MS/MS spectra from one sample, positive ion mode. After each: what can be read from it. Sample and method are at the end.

{"title": "F1", "selected_ion_mz": 183.0783, "charge": "1+", "mz_array": [57.0704, 72.0811, 98.9843, 113.9638, 127.0156, 155.0469, 156.1385], "intensity_array": [2.7, 36.5, 100.0, 7.2, 40.5, 13.3, 2.6], "ion": ["", "", "H4O4P+", "", "C2H8O4P+", "C4H12O4P+", ""]}
Best structure, with high confidence: Triethyl phosphate, CCOP(=O)(OCC)OCC (C6H15O4P, [M+H]+). Likely class: Organic phosphoric acids and derivatives. RT 172 s.
Candidates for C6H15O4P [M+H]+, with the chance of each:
- Triethyl phosphate, CCOP(=O)(OCC)OCC: 0.95
- other: 0.05

{"title": "F2", "selected_ion_mz": 392.3734, "charge": "1+", "mz_array": [57.0704, 59.0496, 69.0702, 71.0859, 73.0286, 83.0857, 85.1014, 89.0598, 91.8905, 91.8931, 97.1012, 99.1171, 117.0911, 133.0860, 149.0235, 150.0267, 151.0967, 153.0835, 175.1327, 193.1434, 193.9009, 195.1228], "intensity_array": [89.5, 64.6, 7.7, 100.0, 5.7, 9.4, 55.3, 81.0, 11.7, 8.8, 7.1, 6.8, 14.8, 29.5, 71.3, 24.5, 13.5, 5.7, 6.5, 6.4, 5.9, 69.5], "ion": ["C4H9+", "C3H7O+", "C5H9+", "C5H11+", "C3H5O2+", "C6H11+", "C6H13+", "", "", "", "C7H13+", "C7H15+", "C6H13O2+", "", "", "", "C6H15O4+", "", "C9H19O3+", "C9H21O4+", "", ""]}
Ion C22H50NO4+, likely [M+NH4]+ of C22H46O4; structure open. Likely class: Organooxygen compounds. RT 425 s.
Candidates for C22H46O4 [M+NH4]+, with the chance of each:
- CCCCCCCCCCCCCOCC(C)OCC(C)OCC(C)O (in silico): 0.10
- other: 0.90

{"title": "F3", "selected_ion_mz": 256.2637, "charge": "1+", "mz_array": [55.0392, 57.0704, 71.0858, 81.0338, 85.0648, 88.0758, 109.1011, 133.0859, 256.2636], "intensity_array": [2.2, 6.4, 2.8, 2.7, 2.6, 7.5, 4.3, 4.2, 100.0], "ion": ["", "C4H9+", "C5H11+", "", "C5H9O+", "C4H10NO+", "C8H13+", "", "C16H34NO+ (precursor)"]}
Ion C16H34NO+, likely [M+H]+ of C16H33NO; structure open. RT 256 s.

{"title": "F4", "selected_ion_mz": 762.6601, "charge": "1+", "mz_array": [55.0548, 57.0704, 67.0546, 69.0702, 71.0859, 81.0701, 83.0857, 85.1014, 93.0699, 95.0856, 97.1012, 107.0855, 109.1013, 111.1168, 121.1012, 123.1168, 135.1168, 261.2212, 463.3790, 465.3935, 467.4099, 545.4546], "intensity_array": [17.9, 63.9, 39.0, 30.4, 64.2, 94.4, 25.7, 42.5, 20.8, 97.0, 15.5, 20.0, 56.4, 15.1, 22.0, 16.1, 19.7, 32.9, 15.2, 29.2, 100.0, 15.6], "ion": ["C4H7+", "C4H9+", "C5H7+", "C5H9+", "C5H11+", "C6H9+", "C6H11+", "C6H13+", "C7H9+", "C7H11+", "C7H13+", "C8H11+", "C8H13+", "C8H15+", "C9H13+", "C9H15+", "C10H15+", "C18H29O+", "C29H51O4+", "C29H53O4+", "C29H55O4+", ""]}
Ion C47H88NO6+, likely [M+NH4]+ of C47H84O6; structure open. Likely class: Glycerolipids. RT 461 s.

{"title": "F5", "selected_ion_mz": 484.3852, "charge": "1+", "mz_array": [57.0704, 57.0717, 58.0790, 63.9433, 71.0859, 73.0650, 76.0129, 85.1013, 89.0598, 91.8916, 104.1071, 105.1103, 133.0860, 159.0481, 165.8585, 177.1120, 184.0864, 184.1039, 229.2158, 235.2815, 273.2422], "intensity_array": [14.9, 3.1, 4.1, 3.7, 15.4, 4.3, 3.6, 14.2, 100.0, 4.9, 28.5, 5.8, 42.4, 3.5, 4.2, 9.7, 3.6, 4.4, 6.1, 4.6, 5.1], "ion": ["C4H9+", "", "", "", "C5H11+", "C4H9O+", "", "C6H13+", "C4H9O2+", "", "", "", "C6H13O3+", "", "", "C8H17O4+", "", "", "C14H29O2+", "", ""]}
Composition C24H54NO8+; not identified further. Likely class: Organooxygen compounds. RT 310 s.

{"title": "F6", "selected_ion_mz": 383.3636, "charge": "1+", "mz_array": [67.9658, 74.0968, 82.8826, 83.0857, 83.9909, 97.1013, 178.9956, 220.8919, 322.3106, 323.3145, 324.3167, 325.1086, 332.6989, 383.3635], "intensity_array": [2.4, 4.6, 3.1, 2.6, 2.8, 4.5, 3.3, 2.8, 100.0, 27.6, 3.6, 2.9, 2.9, 11.6], "ion": ["", "C4H12N+", "", "", "", "C7H13+", "", "", "C21H40NO+", "", "", "", "", "C23H47N2O2+ (precursor)"]}
Ion C23H47N2O2+, likely [M+H]+ of C23H46N2O2; structure open. RT 309 s.
Candidates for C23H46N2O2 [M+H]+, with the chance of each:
- CCCCCCCCC=CCCCCCCCC(=O)NCCC[N+](C)(C)[O-]: 0.34
- other: 0.66

{"title": "F7", "selected_ion_mz": 456.2090, "charge": "1+", "mz_array": [61.0289, 85.0286, 86.0966, 88.0393, 91.0390, 97.0286, 99.0442, 114.0663, 116.0707, 118.0501, 127.0388, 128.1071, 132.1021, 133.1057, 174.1127, 210.1129, 212.1282, 230.1390, 258.1341, 276.1445, 277.0010, 294.1552], "intensity_array": [19.6, 39.2, 85.1, 11.6, 27.9, 16.2, 9.8, 39.0, 25.4, 9.9, 18.2, 81.3, 90.6, 9.7, 100.0, 32.2, 12.6, 42.5, 72.7, 61.6, 10.6, 22.8], "ion": ["C2H5O2+", "C4H5O2+", "C5H12N+", "C3H6NO2+", "C3H7O3+", "C5H5O2+", "C5H7O2+", "", "C5H10NO2+", "C4H8NO3+", "C6H7O3+", "C7H14NO+", "C6H14NO2+", "", "C8H16NO3+", "C11H16NO3+", "C11H18NO3+", "C11H20NO4+", "C12H20NO5+", "C12H22NO6+", "", "C12H24NO7+"]}
Ion C18H34NO12+, likely [M+H]+ of C18H33NO12; structure open. RT 24 s.
Candidates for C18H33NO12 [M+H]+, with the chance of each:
- CC(C)CC(NC1OC(CO)C(OC2OC(CO)C(O)C(O)C2O)C(O)C1O)C(=O)O: 0.16
- other: 0.84

{"title": "F8", "selected_ion_mz": 522.3552, "charge": "1+", "mz_array": [60.0811, 69.0702, 74.0817, 83.0857, 86.0966, 88.0394, 95.0855, 106.0499, 124.9996, 155.0105, 177.0146, 181.8490, 184.0734, 185.0769, 339.2903, 352.2851, 359.2346], "intensity_array": [4.0, 3.4, 2.5, 3.2, 15.1, 11.0, 2.7, 3.7, 5.3, 4.2, 2.5, 2.8, 100.0, 3.6, 13.0, 2.8, 2.6], "ion": ["C3H10N+", "", "", "", "C5H12N+", "C3H6NO2+", "", "", "C2H6O4P+", "C3H8O5P+", "", "", "C5H15NO4P+", "", "C21H39O3+", "", ""]}
Composition C26H53NO7P+; not identified further. Likely class: Glycerophospholipids. RT 308 s.

{"title": "F9", "selected_ion_mz": 101.0710, "charge": "1+", "mz_array": [58.0656, 59.0609, 60.0448, 60.0642, 72.0811, 74.0967, 101.0710], "intensity_array": [6.0, 100.0, 6.2, 2.5, 2.7, 10.6, 5.7], "ion": ["C3H8N+", "C2H7N2+", "C2H6NO+", "", "", "", "C4H9N2O+ (precursor)"]}
Ion C4H9N2O+, likely [M+H]+ of C4H8N2O; structure open. Likely class: Carboxylic acids and derivatives. RT 487 s.
Candidates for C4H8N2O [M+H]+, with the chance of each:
- CC(=O)N(C)C=N (in silico): 0.20
- other: 0.80

{"title": "F10", "selected_ion_mz": 890.6543, "charge": "1+", "mz_array": [68.0794, 71.0858, 82.0654, 84.0586, 85.0286, 154.8979, 165.9037, 236.2372, 252.2686, 264.2688, 265.2719, 282.2797, 431.0886, 530.5261, 548.5413, 598.3828, 727.8326, 770.8412, 792.6339], "intensity_array": [2.7, 3.0, 4.3, 2.4, 2.8, 3.0, 3.0, 4.0, 10.1, 100.0, 15.7, 8.7, 3.9, 4.3, 6.6, 3.7, 3.5, 3.8, 4.1], "ion": ["", "", "C5H8N+", "", "", "", "", "C16H30N+", "C17H34N+", "C18H34N+", "", "C18H36NO+", "", "", "C36H70NO2+", "", "", "", "C47H86NO8+"]}
Ion C48H92NO13+, likely [M+H]+ of C48H91NO13; structure open. Likely class: Sphingolipids. RT 398 s.

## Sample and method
Source: Homo sapiens
Mass spectrometer: Q Exactive
Material: human milk
Tags: Human milk, Breastmilk
MassIVE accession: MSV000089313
